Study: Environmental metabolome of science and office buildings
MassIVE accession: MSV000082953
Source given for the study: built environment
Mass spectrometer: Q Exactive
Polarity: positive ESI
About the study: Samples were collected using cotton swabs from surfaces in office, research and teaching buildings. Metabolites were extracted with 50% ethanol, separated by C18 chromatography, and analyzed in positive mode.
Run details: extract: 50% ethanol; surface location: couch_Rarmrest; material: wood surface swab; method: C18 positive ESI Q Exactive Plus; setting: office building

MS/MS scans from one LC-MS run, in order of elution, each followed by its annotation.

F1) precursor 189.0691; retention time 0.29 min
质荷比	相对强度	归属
70.065	4	C4H8N+ (loss of C3H5NO2S)
72.081	2	C4H10N+ (loss of C3H3NO2S)
73.028	2	C3H5O2+ (loss of C4H8N2S)
84.081	2	C5H10N+ (loss of C2H3NO2S)
86.096	2	C5H12N+ (loss of C2HNO2S)
116.070	3	C5H10NO2+ (loss of C2H3NS)
117.048	17	C4H9N2S+ (loss of C3H4O2)
126.091	3	C7H12NO+ (loss of HNOS)
129.048	1	C5H9N2S+ (loss of C2H4O2)
130.086	3	C6H12NO2+ (loss of CHNS)
144.065	1
147.014	2
171.058	11	C7H11N2OS+ (loss of H2O)
189.069	100	C7H13N2O2S+ precursor
ID: Best ion formula, uncertain: C7H13N2O2S+.

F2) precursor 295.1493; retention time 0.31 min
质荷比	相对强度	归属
70.065	59	C4H8N+
114.055	18	C5H8NO2+ (loss of C6H15NO5)
116.070	100	C5H10NO2+ (loss of C6H13NO5)
132.102	15	C6H14NO2+ (loss of C5H9NO5)
144.065	15	C6H10NO3+ (loss of C5H13NO4)
211.107	18	C10H15N2O3+ (loss of CH8O4)
230.138	28
242.102	19	C11H16NO5+ (loss of 2 H2O + NH3)
258.133	25
259.129	89	C11H19N2O5+ (loss of 2 H2O)
260.112	19	C11H18NO6+ (loss of H2O + NH3)
276.144	53
277.140	52	C11H21N2O6+ (loss of H2O)
295.150	100	C11H23N2O7+ precursor
ID: Ion C11H23N2O7+, likely [M+H]+ of C11H22N2O7; structure open.
Candidates for C11H22N2O7 [M+H]+, with the chance of each: NCCCC(NCC(=O)C(O)C(O)C(O)CO)C(=O)O, p=15% | NC(CCCNCC(=O)C(O)C(O)C(O)CO)C(=O)O (in silico), p=12% | NC(CCCNCC1(O)OCC(O)C(O)C1O)C(=O)O, p=4% | something else, p=69%

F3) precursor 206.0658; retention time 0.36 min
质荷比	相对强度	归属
88.039	15	C3H6NO2+ (loss of C4H6O4)
102.055	24	C4H8NO2+ (loss of C3H4O4)
114.055	6	C5H8NO2+ (loss of C2H4O4)
132.065	7	C5H10NO3+ (loss of C2H2O3)
142.050	4	C6H8NO3+ (loss of CH2O2 + H2O)
146.045	6	C5H8NO4+ (loss of C2H4O2)
146.081	19
160.060	100	C6H10NO4+ (loss of CH2O2)
160.096	4
206.066	4	C7H12NO6+ precursor
ID: Ion C7H12NO6+, likely [M+H]+ of C7H11NO6; structure open. Likely class: Carboxylic acids and derivatives.
Candidates for C7H11NO6 [M+H]+, with the chance of each: 2-[bis(carboxymethyl)amino]propanoic acid, CC(C(=O)O)N(CC(=O)O)CC(=O)O, p=21% | N-(2-Carboxyethyl)iminodiacetic acid, O=C(O)CCN(CC(=O)O)CC(=O)O, p=10% | something else, p=69%

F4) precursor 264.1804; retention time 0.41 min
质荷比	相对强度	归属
70.065	4	C4H8N+ (loss of C8H18O5)
85.028	6	C4H5O2+ (loss of C8H21NO3)
88.039	15	C3H6NO2+ (loss of C9H20O3)
88.076	100	C4H10NO+ (loss of C8H16O4)
99.080	4	C6H11O+ (loss of C6H15NO4)
130.086	14	C6H12NO2+ (loss of C6H14O3)
134.045	12	C4H8NO4+ (loss of C8H18O)
142.050	5	C6H8NO3+ (loss of C6H18O2)
148.097	39	C6H14NO3+ (loss of C6H12O2)
159.101	44	C8H15O3+ (loss of C4H11NO2)
172.060	5
218.066	34
246.133	4
264.180	88	C12H26NO5+ precursor
ID: Best ion formula, uncertain: C12H26NO5+.

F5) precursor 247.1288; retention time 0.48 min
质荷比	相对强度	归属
72.081	98	C4H10N+ (loss of C6H9NO5)
84.044	38	C4H6NO+ (loss of C6H13NO4)
86.096	9	C5H12N+ (loss of C5H7NO5)
118.086	100	C5H12NO2+ (loss of C5H7NO3)
124.087	37
130.050	22	C5H8NO3+ (loss of C5H11NO2)
130.086	12
144.997	15
168.013	10
184.097	36	C9H14NO3+ (loss of CH5NO2)
200.128	9
201.123	8
215.089	24
230.102	23	C10H16NO5+ (loss of NH3)
ID: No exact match. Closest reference: gamma-Glutamylleucine, CC(C)CC(N=C(O)CCC(N)C(=O)O)C(=O)O ([M+H]+ 261.1445), shifted by -14.0157 (-CH2). Likely C10H18N2O5, observed as [M+H]+. The scaffold is a hypothesis.
